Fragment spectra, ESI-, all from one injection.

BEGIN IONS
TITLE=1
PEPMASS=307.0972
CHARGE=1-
307.098 82 C19H15O4- precursor
250.063 71 C16H10O3-•
161.025 100 C9H5O3-
57.034 17 C3H5O-
END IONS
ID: C19H15O4-; most likely C19H16O4 as [M-H]-. No structure assigned. Estimated probability 1.00. Retention 241 s.

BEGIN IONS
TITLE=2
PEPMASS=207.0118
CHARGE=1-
207.012 100 C10H7O3S- precursor
143.050 3 C10H7O- (O2S lost)
91.865 1
80.879 1
79.957 1
50.018 1
END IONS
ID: C10H7O3S-; most likely C10H8O3S as [M-H]-. No structure assigned. Estimated probability 0.99. Retention 242 s.
Ranked candidates for C10H8O3S [M-H]-: 2-Naphthalenesulfonic acid, O=S(=O)(O)c1ccc2ccccc2c1: 0.48; 1-naphthalenesulfonate, O=S(=O)(O)c1cccc2ccccc12: 0.42; not listed: 0.10

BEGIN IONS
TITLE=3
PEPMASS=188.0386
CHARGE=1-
188.039 100 C7H10NO3S- precursor
125.900 1
106.981 10 C2H3O3S- (C5H7N lost)
80.965 8 HO3S-
80.050 3 C5H6N-
79.957 12
END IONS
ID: Composition C7H10NO3S-; not identified further. Estimated probability 1.00. Retention 250 s.

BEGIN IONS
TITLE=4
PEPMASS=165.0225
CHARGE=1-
165.023 100 C5H9O4S- precursor
144.176 3
101.061 2 C5H9O2- (O2S lost)
94.981 14 CH3O3S- (C4H6O lost)
93.028 2
80.965 3 HO3S- (C5H8O lost)
79.977 2
79.957 33
69.995 2
51.991 2
END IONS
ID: C5H9O4S-; most likely C5H10O4S as [M-H]-. No structure assigned. Estimated probability 0.90. Retention 251 s.
Ranked candidates for C5H10O4S [M-H]-: 4-hydroxy-2-methylbut-2-ene-1-sulfonic acid, CC(=CCO)CS(=O)(=O)O: 0.11; 5-oxopentane-1-sulfonic acid, O=CCCCCS(=O)(=O)O: 0.03; not listed: 0.86

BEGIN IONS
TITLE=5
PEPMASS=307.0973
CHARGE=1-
307.098 66 C19H15O4- precursor
292.855 5
250.064 55 C16H10O3-•
209.953 4
161.025 100 C9H5O3-
124.942 3
85.009 3
83.923 3
57.034 7 C3H5O-
END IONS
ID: C19H15O4-; most likely C19H16O4 as [M-H]-. No structure assigned. Estimated probability 0.99. Retention 256 s.

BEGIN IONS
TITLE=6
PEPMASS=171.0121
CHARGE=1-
171.012 100 C7H7O3S- precursor
112.975 1
110.140 1
107.050 1 C7H7O- (O2S lost)
79.957 2
END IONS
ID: C7H7O3S-; most likely C7H8O3S as [M-H]-. No structure assigned. Estimated probability 0.99. Retention 268 s.
Ranked candidates for C7H8O3S [M-H]-: p-Toluenesulfonic acid, Cc1ccc(S(=O)(=O)O)cc1: 0.48; 2-Methylbenzenesulfonic acid, Cc1ccccc1S(=O)(=O)O: 0.22; 3-methylbenzenesulfonic acid, Cc1cccc(S(=O)(=O)O)c1: 0.05; not listed: 0.25

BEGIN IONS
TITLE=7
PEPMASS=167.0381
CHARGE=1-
167.038 100 C5H11O4S- precursor
151.014 9
151.007 57 C4H7O4S- (CH4 lost)
148.042 2
143.999 2
132.868 2
108.996 8 C2H5O3S- (C3H6O lost)
79.957 10
END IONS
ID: C5H11O4S-; most likely C5H12O4S as [M-H]-. No structure assigned. Estimated probability 0.93. Retention 274 s.
Ranked candidates for C5H12O4S [M-H]-: 3-hydroxy-3-methylbutane-1-sulfonic acid, CC(C)(O)CCS(=O)(=O)O: 0.12; 3-hydroxy-3-methylbutane-2-sulfonic acid, CC(C(C)(C)O)S(=O)(=O)O: 0.11; 3-hydroxypentane-2-sulfonic acid, CCC(O)C(C)S(=O)(=O)O: 0.04; not listed: 0.73

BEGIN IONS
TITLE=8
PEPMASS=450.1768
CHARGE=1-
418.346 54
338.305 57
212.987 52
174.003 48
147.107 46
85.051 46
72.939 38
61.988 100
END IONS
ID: Unknown. Retention 284 s.

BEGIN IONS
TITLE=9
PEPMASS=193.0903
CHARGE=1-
193.090 100 C8H17O3S- precursor
80.965 3 HO3S-
79.957 20
52.036 1
END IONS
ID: C8H17O3S-; most likely C8H18O3S as [M-H]-. No structure assigned. Estimated probability 0.93. Retention 294 s.
Ranked candidates for C8H18O3S [M-H]-: octane-1-sulfonic acid, CCCCCCCCS(=O)(=O)O: 0.48; not listed: 0.52

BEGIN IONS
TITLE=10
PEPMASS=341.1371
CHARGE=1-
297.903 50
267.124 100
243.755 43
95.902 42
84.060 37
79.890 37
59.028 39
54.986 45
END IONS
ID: No annotation. Retention 305 s.

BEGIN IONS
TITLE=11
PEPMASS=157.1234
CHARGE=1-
157.123 100 C9H17O2- precursor
139.076 1
113.097 1 C7H13O- (C2H4O lost)
113.061 2 C6H9O2- (C3H8 lost)
59.013 1 C2H3O2- (C7H14 lost)
END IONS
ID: C9H17O2-; most likely C9H18O2 as [M-H]-. No structure assigned. Estimated probability 0.99. Retention 320 s.

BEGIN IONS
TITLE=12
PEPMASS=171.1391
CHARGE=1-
171.139 100 C10H19O2- precursor
153.092 1
127.113 1 C8H15O- (C2H4O lost)
127.077 3 C7H11O2- (C3H8 lost)
111.082 1 C7H11O- (C3H8O lost)
109.066 1 C7H9O- (C3H10O lost)
END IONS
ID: C10H19O2-; most likely C10H20O2 as [M-H]-. No structure assigned. Estimated probability 0.98. Retention 321 s.

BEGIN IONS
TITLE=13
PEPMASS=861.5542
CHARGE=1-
297.038 4 C9H14O9P-
283.264 10 C18H35O2-
281.249 100 C18H33O2-
279.233 11 C18H31O2-
259.022 4
241.012 38 C6H10O8P-
223.001 9 C6H8O7P-
152.996 18 C3H6O5P-
96.970 4 H2O4P-
78.959 14 O3P-
END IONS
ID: Level 3: PI 18:1_18:1 | C45H83O13P | [M-H]-. Retention 324 s.

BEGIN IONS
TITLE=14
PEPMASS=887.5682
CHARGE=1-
305.249 78 C20H33O2-
304.236 14
303.233 15 C20H31O2-
284.268 21
283.264 100 C18H35O2-
241.012 80 C6H10O8P-
223.001 18 C6H8O7P-
152.996 39 C3H6O5P-
96.970 10 H2O4P-
78.959 35 O3P-
END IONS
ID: Level 3: PI 18:0_20:3 | C47H85O13P | [M-H]-. Double-bond positions are not determined. Retention 325 s.

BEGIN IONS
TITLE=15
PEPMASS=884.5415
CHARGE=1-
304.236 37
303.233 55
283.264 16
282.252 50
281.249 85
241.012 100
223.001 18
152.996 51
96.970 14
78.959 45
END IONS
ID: Unassigned. Retention 325 s.

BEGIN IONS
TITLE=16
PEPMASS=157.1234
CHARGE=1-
157.123 100 C9H17O2- precursor
139.077 1
113.061 1 C6H9O2- (C3H8 lost)
112.923 1
111.082 1 C7H11O- (C2H6O lost)
97.066 1 C6H9O- (C3H8O lost)
59.013 1 C2H3O2- (C7H14 lost)
END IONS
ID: C9H17O2-; most likely C9H18O2 as [M-H]-. No structure assigned. Estimated probability 0.97. Retention 327 s.
Ranked candidates for C9H18O2 [M-H]-: Heptyl acetate, CCCCCCCOC(C)=O: 0.06; 3,4,5-trimethylhexanoic acid, CC(C)C(C)C(C)CC(=O)O: 0.05; 4-methyl-3-propan-2-ylpentanoic acid, CC(C)C(CC(=O)O)C(C)C: 0.05; Perlargonic acid, CCCCCCCCC(=O)O: 0.04; not listed: 0.80

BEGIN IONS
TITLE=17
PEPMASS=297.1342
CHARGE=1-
297.134 17 C15H21O6- precursor
163.061 64 C6H11O5-
113.024 16 C5H5O3-
101.024 100 C4H5O3-
97.030 14 C5H5O2-
89.024 12 C3H5O3-
85.029 46 C4H5O2-
73.029 52 C3H5O2-
71.013 59 C3H3O2-
59.013 56 C2H3O2-
END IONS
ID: C15H21O6-; most likely C15H22O6 as [M-H]-. No structure assigned. Estimated probability 0.99. Retention 327 s.

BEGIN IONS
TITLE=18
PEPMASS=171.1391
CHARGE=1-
171.139 100 C10H19O2- precursor
153.092 2
127.113 2 C8H15O- (C2H4O lost)
127.077 2 C7H11O2- (C3H8 lost)
111.082 2 C7H11O- (C3H8O lost)
89.024 2
END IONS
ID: C10H19O2-; most likely C10H20O2 as [M-H]-. No structure assigned. Estimated probability 0.98. Retention 330 s.

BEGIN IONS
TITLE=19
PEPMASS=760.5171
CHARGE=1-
419.257 4 C21H40O6P-
391.225 4
283.264 100 C18H35O2-
281.249 42 C18H33O2-
255.233 71 C16H31O2-
253.217 33 C16H29O2-
152.996 96 C3H6O5P-
96.970 8 H2O4P-
78.959 50 O3P-
END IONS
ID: C40H75NO10P-; most likely C40H76NO10P as [M-H]-. No structure assigned. Likely class: Glycerophospholipids. Estimated probability 0.97. Retention 331 s.

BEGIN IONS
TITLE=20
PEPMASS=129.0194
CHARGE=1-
129.019 10 C5H5O4- precursor
85.029 100 C4H5O2- (CO2 lost)
END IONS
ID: C5H5O4-; most likely C5H6O4 as [M-H]-. No structure assigned. Estimated probability 0.99. Retention 331 s.
Ranked candidates for C5H6O4 [M-H]-: Itaconic acid, C=C(CC(=O)O)C(=O)O: 0.20; 3-hydroxy-4-oxopent-2-enoic acid, CC(=O)C(O)=CC(=O)O: 0.04; not listed: 0.76

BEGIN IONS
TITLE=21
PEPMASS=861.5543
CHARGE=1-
417.242 4
283.265 10 C18H35O2-
281.249 100 C18H33O2-
279.233 12 C18H31O2-
259.022 5 C6H12O9P-
241.012 36 C6H10O8P-
223.001 10 C6H8O7P-
152.996 20 C3H6O5P-
96.970 4
78.959 16 O3P-
END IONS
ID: phosphatidylinositol; PI 18:1_18:1; C45H83O13P; [M-H]-. Double-bond positions are not determined. Retention 333 s.

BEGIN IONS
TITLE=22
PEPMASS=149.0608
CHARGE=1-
149.061 100 C9H9O2- precursor
105.071 92 C8H9- (CO2 lost)
END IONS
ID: C9H9O2-; most likely C9H10O2 as [M-H]-. No structure assigned. Estimated probability 0.93. Retention 335 s.

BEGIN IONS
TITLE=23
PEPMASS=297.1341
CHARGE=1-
283.008 4
163.061 58 C6H11O5-
113.025 9 C5H5O3-
101.024 100 C4H5O3-
97.029 8 C5H5O2-
89.024 9 C3H5O3-
85.029 42 C4H5O2-
73.029 55 C3H5O2-
71.013 61 C3H3O2-
59.013 50 C2H3O2-
END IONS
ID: C15H21O6-; most likely C15H22O6 as [M-H]-. No structure assigned. Estimated probability 0.98. Retention 336 s.

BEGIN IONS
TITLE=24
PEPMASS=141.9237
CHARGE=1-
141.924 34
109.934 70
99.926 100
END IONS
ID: Unknown. Retention 358 s.

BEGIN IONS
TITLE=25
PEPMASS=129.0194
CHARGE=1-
129.019 12 C5H5O4- precursor
85.029 100 C4H5O2- (CO2 lost)
END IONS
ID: C5H5O4-; most likely C5H6O4 as [M-H]-. No structure assigned. Estimated probability 0.91. Retention 450 s.
Ranked candidates for C5H6O4 [M-H]-: Itaconic acid, C=C(CC(=O)O)C(=O)O: 0.12; 3-(oxiran-2-yl)-3-oxopropanoic acid, O=C(O)CC(=O)C1CO1: 0.03; not listed: 0.85

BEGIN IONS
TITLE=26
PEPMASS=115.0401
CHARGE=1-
115.040 100 C5H7O3- precursor
113.024 3
71.050 38 C4H7O- (CO2 lost)
71.013 19 C3H3O2- (C2H4O lost)
69.034 15 C4H5O- (CH2O2 lost)
END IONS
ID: Composition C5H7O3-; not identified further. Estimated probability 1.00. Retention 490 s.

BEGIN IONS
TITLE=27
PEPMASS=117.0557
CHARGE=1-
117.056 68 C5H9O3- precursor
99.926 71
73.029 12 C3H5O2- (C2H4O lost)
71.050 16 C4H7O- (CH2O2 lost)
59.013 100 C2H3O2- (C3H6O lost)
END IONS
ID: Composition C5H9O3-; not identified further. Estimated probability 0.99. Retention 494 s.

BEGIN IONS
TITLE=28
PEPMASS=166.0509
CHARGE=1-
166.051 79 C8H8NO3- precursor
138.056 100 C7H8NO2- (CO lost)
136.041 15 C7H6NO2- (CH2O lost)
122.033 4
108.046 33 C6H6NO- (C2H2O2 lost)
106.981 6
79.957 8
END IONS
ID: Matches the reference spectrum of Pyridoxal. Formula C8H9NO3, ion [M-H]-, structure Cc1ncc(CO)c(C=O)c1O. Isomers are not excluded. Retention 496 s.

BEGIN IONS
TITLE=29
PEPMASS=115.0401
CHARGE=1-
115.040 100 C5H7O3- precursor
113.025 3
71.050 28 C4H7O- (CO2 lost)
71.013 13 C3H3O2- (C2H4O lost)
69.034 12 C4H5O- (CH2O2 lost)
END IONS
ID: Composition C5H7O3-; not identified further. Estimated probability 1.00. Retention 497 s.

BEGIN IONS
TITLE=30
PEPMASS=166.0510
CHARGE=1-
166.051 89 C8H8NO3- precursor
164.035 4
138.056 100 C7H8NO2- (CO lost)
136.040 21 C7H6NO2- (CH2O lost)
108.046 38 C6H6NO- (C2H2O2 lost)
106.981 5
79.957 7
END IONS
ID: Level 2: Pyridoxal | C8H9NO3 | [M-H]- | Cc1ncc(CO)c(C=O)c1O No standard was run, so an isomer is possible. Retention 503 s.

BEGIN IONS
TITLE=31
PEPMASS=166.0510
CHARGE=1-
166.051 73 C8H8NO3- precursor
164.036 4
138.056 100 C7H8NO2- (CO lost)
136.041 25 C7H6NO2- (CH2O lost)
108.046 37 C6H6NO- (C2H2O2 lost)
79.957 5
END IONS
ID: [M-H]- of Pyridoxal (C8H9NO3); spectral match. c1(C=O)c(CO)cnc(C)c1O Isomers are not excluded. Retention 510 s.

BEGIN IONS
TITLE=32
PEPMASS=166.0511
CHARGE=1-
166.051 80 C8H8NO3- precursor
164.035 5
138.056 100 C7H8NO2- (CO lost)
136.041 29 C7H6NO2- (CH2O lost)
108.046 40 C6H6NO- (C2H2O2 lost)
79.957 3
END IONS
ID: Putatively Pyridoxal (C8H9NO3, [M-H]-): Cc1ncc(CO)c(C=O)c1O. Retention 518 s.

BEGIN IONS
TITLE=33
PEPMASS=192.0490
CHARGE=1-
74.024 16
74.007 100 C2H4NS-
71.991 5 C2H2NS-
END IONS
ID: Composition C10H10NOS-; not identified further. Estimated probability 0.99. Retention 523 s.

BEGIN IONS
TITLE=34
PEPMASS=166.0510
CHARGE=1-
166.051 77 C8H8NO3- precursor
164.036 4
138.056 100 C7H8NO2- (CO lost)
136.041 28 C7H6NO2- (CH2O lost)
108.046 39 C6H6NO- (C2H2O2 lost)
END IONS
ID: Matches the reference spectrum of Pyridoxal. Formula C8H9NO3, ion [M-H]-, structure Cc1ncc(CO)c(C=O)c1O. Isomers are not excluded. Retention 525 s.

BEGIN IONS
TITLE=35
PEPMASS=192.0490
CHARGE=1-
74.024 65
74.007 100 C2H4NS-
71.991 5 C2H2NS-
END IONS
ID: C10H10NOS-; most likely C10H11NOS as [M-H]-. No structure assigned. Likely class: Benzene and substituted derivatives. Estimated probability 0.92. Retention 529 s.
Ranked candidates for C10H11NOS [M-H]-: N-ethanethioyl-2-phenylacetamide, CC(=S)NC(=O)Cc1ccccc1: 0.20; O=C(Cc1ccccc1)NC=CS (in silico): 0.10; not listed: 0.70

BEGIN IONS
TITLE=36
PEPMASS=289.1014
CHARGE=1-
192.049 26 C10H10NOS- (C5H7NO lost)
171.060 44 C7H11N2OS-
128.054 4
74.007 100 C2H4NS-
END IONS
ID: C15H17N2O2S-; most likely C15H18N2O2S as [M-H]-. No structure assigned. Estimated probability 0.99. Retention 530 s.
Ranked candidates for C15H18N2O2S [M-H]-: CC1(C)CN2C(=O)C(NC(=O)Cc3ccccc3)C2S1 (in silico): 0.20; not listed: 0.80

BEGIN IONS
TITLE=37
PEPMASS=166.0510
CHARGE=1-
166.051 77 C8H8NO3- precursor
164.035 4
138.056 100 C7H8NO2- (CO lost)
136.040 27 C7H6NO2- (CH2O lost)
108.046 40 C6H6NO- (C2H2O2 lost)
END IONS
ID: [M-H]-, C8H9NO3, n1cc(CO)c(C=O)c(O)c1C, Pyridoxal [level 2]. Retention 532 s.

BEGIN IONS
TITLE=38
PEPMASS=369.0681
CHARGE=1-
311.170 8
224.125 5
197.907 5
192.049 100 C10H10NOS-
171.060 7 C7H11N2OS-
169.087 24 C9H13O3-
114.917 5
74.007 91 C2H4NS-
END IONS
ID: Penicillin G, CC1(C)SC2C(NC(=O)Cc3ccccc3)C(=O)N2C1C(=O)O or a close isomer (C16H18N2O4S, [M+Cl]-). Estimated probability 0.93. Retention 537 s.
Ranked candidates for C16H18N2O4S [M+Cl]-: Penicillin G, CC1(C)SC2C(NC(=O)Cc3ccccc3)C(=O)N2C1C(=O)O: 0.93; not listed: 0.07

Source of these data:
Organism or sample type: Mus musculus
Instrument: Thermo Exactive Plus Orbitrap
Preparation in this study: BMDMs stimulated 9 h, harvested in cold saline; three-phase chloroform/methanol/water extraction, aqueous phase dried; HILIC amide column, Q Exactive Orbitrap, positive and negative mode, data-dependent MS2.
Method: HILIC, negative mode
Treatment: cystine starvation plus LPS
Time: 9 h
Material: bone marrow-derived macrophages
Genotype: wild type
Title: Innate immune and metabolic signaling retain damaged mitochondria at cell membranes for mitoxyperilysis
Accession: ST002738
